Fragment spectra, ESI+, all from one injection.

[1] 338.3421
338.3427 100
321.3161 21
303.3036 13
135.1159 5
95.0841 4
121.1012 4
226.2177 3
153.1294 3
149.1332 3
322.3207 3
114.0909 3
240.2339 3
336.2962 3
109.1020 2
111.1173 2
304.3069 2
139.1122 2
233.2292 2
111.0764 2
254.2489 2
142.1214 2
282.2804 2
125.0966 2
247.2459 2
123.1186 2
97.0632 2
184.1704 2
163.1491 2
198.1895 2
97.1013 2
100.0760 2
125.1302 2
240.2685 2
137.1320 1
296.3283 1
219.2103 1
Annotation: [M+H]+ of FA 22:1 amide, C22H43NO. Elutes at 10.6 min.
Assigned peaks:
97.1013 C7H13+
100.0760 C5H10NO+
109.1020 C8H13+
111.1173 C8H15+
114.0909 C6H12NO+
121.1012 C9H13+
125.0966 C8H13O+
135.1159 C10H15+
137.1320 C10H17+
139.1122 C9H15O+
149.1332 C11H17+
163.1491 C12H19+
184.1704 C11H22NO+
226.2177 C14H28NO+
240.2339 C15H30NO+ (loss of C7H14)
240.2685 C16H34N+ (loss of C6H10O)
254.2489 C16H32NO+ (loss of C6H12)
282.2804 C18H36NO+ (loss of C4H8)
303.3036 C22H39+ (loss of H2O + NH3)
321.3161 C22H41O+ (loss of NH3)
338.3427 C22H44NO+ precursor

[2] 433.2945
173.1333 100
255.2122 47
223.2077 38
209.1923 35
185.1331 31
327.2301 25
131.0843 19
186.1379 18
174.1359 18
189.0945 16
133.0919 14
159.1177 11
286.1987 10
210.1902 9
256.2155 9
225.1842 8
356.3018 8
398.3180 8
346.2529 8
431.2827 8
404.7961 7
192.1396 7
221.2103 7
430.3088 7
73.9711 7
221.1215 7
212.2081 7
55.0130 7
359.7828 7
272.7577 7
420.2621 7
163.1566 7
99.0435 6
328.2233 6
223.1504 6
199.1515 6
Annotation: Composition C26H41O5+; not identified further. Elutes at 8.2 min.
Assigned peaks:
99.0435 C5H7O2+
159.1177 C12H15+
173.1333 C13H17+
185.1331 C14H17+
223.1504 C17H19+
223.2077 C15H27O+
225.1842 C14H25O2+
255.2122 C19H27+
327.2301 C22H31O2+
Chance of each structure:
CCC(C)(C)C(=O)OC1CC(C)C=C2C=CC(C)C(CCC(O)CC(O)CC(=O)OC)C21 as [M+H-H2O]+, p=14%
CCC(C)(C)C(=O)OC1CC(C)C=C2C=CC(C)C(CCC3CC(O)C(C)C(=O)O3)C21 as [M+H]+, p=4%
something else, p=82%

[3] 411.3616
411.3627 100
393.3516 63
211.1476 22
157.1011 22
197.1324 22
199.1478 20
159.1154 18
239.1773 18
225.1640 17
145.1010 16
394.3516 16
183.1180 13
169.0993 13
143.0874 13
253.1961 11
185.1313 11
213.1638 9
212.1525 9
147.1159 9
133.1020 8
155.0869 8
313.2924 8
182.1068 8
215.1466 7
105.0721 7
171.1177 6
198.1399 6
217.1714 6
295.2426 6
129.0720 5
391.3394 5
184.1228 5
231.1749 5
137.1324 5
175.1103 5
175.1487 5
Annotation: Composition C29H47O+; not identified further. Likely class: Steroids and steroid derivatives. Elutes at 10.7 min.
Assigned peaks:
133.1020 C10H13+
137.1324 C10H17+
145.1010 C11H13+
147.1159 C11H15+
155.0869 C12H11+
157.1011 C12H13+
171.1177 C13H15+
175.1487 C13H19+
183.1180 C14H15+
185.1313 C14H17+
197.1324 C15H17+
199.1478 C15H19+
211.1476 C16H19+
213.1638 C16H21+
225.1640 C17H21+
231.1749 C16H23O+
253.1961 C19H25+
295.2426 C22H31+
393.3516 C29H45+ (loss of H2O)
411.3627 C29H47O+ precursor

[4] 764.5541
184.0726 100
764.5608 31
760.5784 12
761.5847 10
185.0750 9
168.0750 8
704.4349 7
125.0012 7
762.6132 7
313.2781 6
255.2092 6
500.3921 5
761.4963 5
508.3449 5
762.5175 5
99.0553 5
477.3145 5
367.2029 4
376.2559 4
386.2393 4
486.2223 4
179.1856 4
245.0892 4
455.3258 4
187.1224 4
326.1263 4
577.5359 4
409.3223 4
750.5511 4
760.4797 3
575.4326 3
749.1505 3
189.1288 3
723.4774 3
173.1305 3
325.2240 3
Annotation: Level 3: PC O-36:6 | C44H78NO7P | [M+H]+. Elutes at 10.3 min.
Assigned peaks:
125.0012 C2H6O4P+
255.2092 C19H27+
367.2029 C20H32O4P+
477.3145 C28H46O4P+
508.3449 C25H51NO7P+
764.5608 C44H79NO7P+ precursor

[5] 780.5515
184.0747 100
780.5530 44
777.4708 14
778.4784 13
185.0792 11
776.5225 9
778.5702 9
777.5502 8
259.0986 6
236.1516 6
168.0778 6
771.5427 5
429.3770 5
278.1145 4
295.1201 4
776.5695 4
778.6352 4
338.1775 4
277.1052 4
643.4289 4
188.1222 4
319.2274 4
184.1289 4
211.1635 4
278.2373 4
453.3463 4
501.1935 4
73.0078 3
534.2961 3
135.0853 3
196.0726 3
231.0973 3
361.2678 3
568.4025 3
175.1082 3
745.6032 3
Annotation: Lipid: PC 36:5 (C44H78NO8P, [M+H]+). Only the total of carbons and double bonds is known. Elutes at 10.8 min.
Assigned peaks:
168.0778 C5H15NO3P+
236.1516 C10H22NO5+
259.0986 C15H15O4+
278.1145 C11H21NO5P+
429.3770 C29H49O2+
780.5530 C44H79NO8P+ precursor

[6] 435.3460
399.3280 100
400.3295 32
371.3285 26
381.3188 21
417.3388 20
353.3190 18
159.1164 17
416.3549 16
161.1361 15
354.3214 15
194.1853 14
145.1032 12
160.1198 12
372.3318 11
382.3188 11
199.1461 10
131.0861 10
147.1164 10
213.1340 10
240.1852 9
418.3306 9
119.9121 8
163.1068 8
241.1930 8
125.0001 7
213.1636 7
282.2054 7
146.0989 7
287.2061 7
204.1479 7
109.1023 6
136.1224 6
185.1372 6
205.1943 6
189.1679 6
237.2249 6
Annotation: Composition C27H47O4+; not identified further. Likely class: Steroids and steroid derivatives. Elutes at 9.7 min.
Assigned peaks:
109.1023 C8H13+
131.0861 C10H11+
147.1164 C11H15+
159.1164 C12H15+
205.1943 C15H25+
213.1636 C16H21+
353.3190 C26H41+ (loss of CH6O4)
371.3285 C26H43O+ (loss of CH2O2 + H2O)
381.3188 C27H41O+ (loss of 3 H2O)
399.3280 C27H43O2+ (loss of 2 H2O)
417.3388 C27H45O3+ (loss of H2O)

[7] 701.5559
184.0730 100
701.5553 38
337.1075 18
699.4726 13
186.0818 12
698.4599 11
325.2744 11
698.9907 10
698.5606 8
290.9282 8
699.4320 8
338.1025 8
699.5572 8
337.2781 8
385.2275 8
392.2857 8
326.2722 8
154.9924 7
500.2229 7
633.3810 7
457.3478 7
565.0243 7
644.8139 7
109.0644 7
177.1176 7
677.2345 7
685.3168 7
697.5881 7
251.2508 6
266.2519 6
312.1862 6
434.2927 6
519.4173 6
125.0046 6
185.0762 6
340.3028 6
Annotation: Fragments are those of a sphingomyelin. Mass fits SM 34:2;O2, C39H77N2O6P, as [M+H]+. Elutes at 9.9 min.
Assigned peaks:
109.0644 C7H9O+
251.2508 C16H31N2+
325.2744 C20H37O3+
340.3028 C24H38N+
457.3478 C26H50O4P+
519.4173 C29H60O5P+
701.5553 C39H78N2O6P+ precursor

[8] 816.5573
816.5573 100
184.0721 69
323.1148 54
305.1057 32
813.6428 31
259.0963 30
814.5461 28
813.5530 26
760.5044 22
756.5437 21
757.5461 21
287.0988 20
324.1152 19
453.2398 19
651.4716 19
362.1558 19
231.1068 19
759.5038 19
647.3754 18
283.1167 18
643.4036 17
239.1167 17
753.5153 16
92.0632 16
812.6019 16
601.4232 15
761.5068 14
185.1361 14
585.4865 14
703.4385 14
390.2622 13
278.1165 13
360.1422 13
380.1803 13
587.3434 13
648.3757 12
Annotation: The ion is best explained as C47H79NO8P+. Elutes at 11.3 min.
Assigned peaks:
362.1558 C26H20NO+
453.2398 C24H38O6P+
585.4865 C38H65O4+
601.4232 C33H62O7P+
647.3754 C36H56O8P+
703.4385 C40H64O8P+
761.5068 C44H74O8P+ (loss of C3H5N)
816.5573 C47H79NO8P+ precursor

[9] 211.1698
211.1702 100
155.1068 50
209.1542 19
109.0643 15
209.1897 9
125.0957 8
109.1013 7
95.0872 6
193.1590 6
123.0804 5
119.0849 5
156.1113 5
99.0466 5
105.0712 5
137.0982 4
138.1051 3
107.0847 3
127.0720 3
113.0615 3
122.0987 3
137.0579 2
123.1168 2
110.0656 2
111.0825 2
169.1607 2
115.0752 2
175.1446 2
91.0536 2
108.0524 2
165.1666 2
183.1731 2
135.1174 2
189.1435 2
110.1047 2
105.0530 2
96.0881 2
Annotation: Composition C13H23O2+; not identified further. Elutes at 7.5 min.
Assigned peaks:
91.0536 C7H7+
105.0712 C8H9+
107.0847 C8H11+
109.0643 C7H9O+
109.1013 C8H13+
115.0752 C6H11O2+ (loss of C7H12)
123.0804 C8H11O+ (loss of C5H12O)
123.1168 C9H15+ (loss of C4H8O2)
125.0957 C8H13O+ (loss of C5H10O)
155.1068 C9H15O2+ (loss of C4H8)
193.1590 C13H21O+ (loss of H2O)
211.1702 C13H23O2+ precursor

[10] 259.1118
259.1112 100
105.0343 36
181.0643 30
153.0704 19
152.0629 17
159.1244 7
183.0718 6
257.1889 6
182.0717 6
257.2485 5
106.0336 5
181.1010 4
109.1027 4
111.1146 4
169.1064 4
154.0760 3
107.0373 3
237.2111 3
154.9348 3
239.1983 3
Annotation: Likely formula C19H14O ([M+H]+, ion C19H15O+). Likely class: Benzene and substituted derivatives. Elutes at 7.9 min.
Assigned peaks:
105.0343 C7H5O+
153.0704 C12H9+
181.0643 C13H9O+ (loss of C6H6)
259.1112 C19H15O+ precursor
Chance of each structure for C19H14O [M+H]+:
O=C(c1ccccc1)c1ccc(-c2ccccc2)cc1, p=42%
O=C(c1ccccc1)c1ccc2c3c(cccc13)CC2, p=3%
something else, p=55%

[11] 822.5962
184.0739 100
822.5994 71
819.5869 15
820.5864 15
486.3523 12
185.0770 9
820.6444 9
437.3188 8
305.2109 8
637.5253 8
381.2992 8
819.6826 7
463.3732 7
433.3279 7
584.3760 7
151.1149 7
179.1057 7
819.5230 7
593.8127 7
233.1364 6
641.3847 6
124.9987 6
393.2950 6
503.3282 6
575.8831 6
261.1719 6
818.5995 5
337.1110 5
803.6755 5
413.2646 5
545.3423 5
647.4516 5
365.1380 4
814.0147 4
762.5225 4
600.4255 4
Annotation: Composition C47H85NO8P+; not identified further. Likely class: Glycerophospholipids. Elutes at 10.5 min.
Assigned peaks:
179.1057 C11H15O2+
261.1719 C13H25O5+
305.2109 C19H29O3+
381.2992 C23H41O4+
503.3282 C30H48O4P+
584.3760 C31H55NO7P+
637.5253 C42H69O4+
822.5994 C47H85NO8P+ precursor

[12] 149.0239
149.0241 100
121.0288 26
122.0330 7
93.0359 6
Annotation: Composition C8H5O3+; not identified further. Elutes at 7.9 min.
Assigned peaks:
121.0288 C7H5O2+ (loss of CO)
149.0241 C8H5O3+ precursor

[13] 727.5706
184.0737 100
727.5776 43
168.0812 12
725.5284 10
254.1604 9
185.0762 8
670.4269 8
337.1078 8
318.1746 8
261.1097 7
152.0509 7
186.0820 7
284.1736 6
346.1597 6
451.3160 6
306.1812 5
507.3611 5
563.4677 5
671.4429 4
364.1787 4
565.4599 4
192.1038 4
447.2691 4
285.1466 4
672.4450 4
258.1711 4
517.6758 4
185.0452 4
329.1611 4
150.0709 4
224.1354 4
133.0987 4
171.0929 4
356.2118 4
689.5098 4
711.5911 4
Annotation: SM 36:3;O2, C41H79N2O6P, [M+H]+; sphingomyelin by its class-specific fragments. Only the total of carbons and double bonds is known. Elutes at 10.2 min.
Assigned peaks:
152.0509 C11H6N+
168.0812 C12H10N+
192.1038 C11H14NO2+
306.1812 C14H29NO4P+
727.5776 C41H80N2O6P+ precursor

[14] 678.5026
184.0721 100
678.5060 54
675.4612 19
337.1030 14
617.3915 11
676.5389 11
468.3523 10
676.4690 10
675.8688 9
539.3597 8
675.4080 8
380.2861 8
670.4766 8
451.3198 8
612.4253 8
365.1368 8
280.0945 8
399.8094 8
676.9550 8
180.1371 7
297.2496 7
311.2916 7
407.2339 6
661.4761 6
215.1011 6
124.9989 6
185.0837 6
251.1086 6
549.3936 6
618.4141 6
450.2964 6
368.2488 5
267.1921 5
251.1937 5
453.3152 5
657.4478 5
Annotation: Fragments are those of a phosphatidylcholine. Mass fits PC 28:0, C36H72NO8P, as [M+H]+. Only the total of carbons and double bonds is known. Elutes at 10.1 min.
Assigned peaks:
124.9989 C2H6O4P+
251.1086 C17H15O2+
280.0945 C10H19NO6P+
450.2964 C22H45NO6P+
451.3198 C23H48O6P+
549.3936 C29H58O7P+
661.4761 C36H70O8P+ (loss of NH3)
678.5060 C36H73NO8P+ precursor

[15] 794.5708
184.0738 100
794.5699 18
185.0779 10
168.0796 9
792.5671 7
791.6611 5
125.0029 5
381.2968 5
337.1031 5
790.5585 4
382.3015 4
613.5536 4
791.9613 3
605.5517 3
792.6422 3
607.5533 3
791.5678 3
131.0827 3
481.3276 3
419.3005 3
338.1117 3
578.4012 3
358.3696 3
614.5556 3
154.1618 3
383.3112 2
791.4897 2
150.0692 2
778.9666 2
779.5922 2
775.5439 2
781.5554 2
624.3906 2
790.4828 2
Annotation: Composition C45H81NO8P+; not identified further. Likely class: Glycerophospholipids. Elutes at 9.8 min.
Assigned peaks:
168.0796 C5H15NO3P+
794.5699 C45H81NO8P+ precursor

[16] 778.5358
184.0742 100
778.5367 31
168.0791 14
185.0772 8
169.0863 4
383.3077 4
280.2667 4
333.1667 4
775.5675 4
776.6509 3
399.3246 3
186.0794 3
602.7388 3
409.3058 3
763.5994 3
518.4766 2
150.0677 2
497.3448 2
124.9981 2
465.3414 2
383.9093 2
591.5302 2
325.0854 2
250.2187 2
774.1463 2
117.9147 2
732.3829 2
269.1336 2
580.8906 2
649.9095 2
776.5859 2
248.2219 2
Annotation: phosphatidylcholine; PC 36:6; C44H76NO8P; [M+H]+. Elutes at 9.7 min.
Assigned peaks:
168.0791 C5H15NO3P+
778.5367 C44H77NO8P+ precursor

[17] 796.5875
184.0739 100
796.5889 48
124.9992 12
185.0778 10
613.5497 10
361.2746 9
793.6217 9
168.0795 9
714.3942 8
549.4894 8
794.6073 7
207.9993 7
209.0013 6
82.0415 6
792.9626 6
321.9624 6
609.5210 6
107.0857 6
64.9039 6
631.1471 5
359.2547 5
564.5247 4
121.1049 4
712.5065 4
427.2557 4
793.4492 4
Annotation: Composition C45H83NO8P+; not identified further. Likely class: Glycerophospholipids. Elutes at 14.2 min.
Assigned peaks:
107.0857 C8H11+
124.9992 C2H6O4P+
168.0795 C5H15NO3P+
207.9993 C5H7NO6P+
209.0013 C9H6O4P+
361.2746 C23H37O3+
549.4894 C35H65O4+
712.5065 C43H71NO5P+ (loss of C2H12O3)
796.5889 C45H83NO8P+ precursor

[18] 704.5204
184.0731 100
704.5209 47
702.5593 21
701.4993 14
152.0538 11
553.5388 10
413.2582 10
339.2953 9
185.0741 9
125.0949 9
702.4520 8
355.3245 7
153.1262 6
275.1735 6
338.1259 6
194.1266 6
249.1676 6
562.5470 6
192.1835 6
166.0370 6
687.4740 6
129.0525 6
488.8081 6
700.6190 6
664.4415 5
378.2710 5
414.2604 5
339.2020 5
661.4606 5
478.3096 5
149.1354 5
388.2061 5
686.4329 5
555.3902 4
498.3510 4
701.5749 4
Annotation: Level 3: PC 30:1 | C38H74NO8P | [M+H]+. Elutes at 10.3 min.
Assigned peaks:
414.2604 C18H41NO7P+
704.5209 C38H75NO8P+ precursor

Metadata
Organism or sample type: Tunicata
Instrument: Bruker Maxis qTOF
Study design: Extracts of South African tunicates were profiled by LC-MS/MS for molecular networking. The runs are individual collected specimens with no designed comparison.
Preparation in this study: Tunicate extracts analysed on a Bruker Maxis qTOF mass spectrometer.
Run details: material: tunicate extract; method: Bruker Maxis qTOF; setting: South Africa marine collection
Study: South African Tunicate Collection
Tags: Tunicates
MassIVE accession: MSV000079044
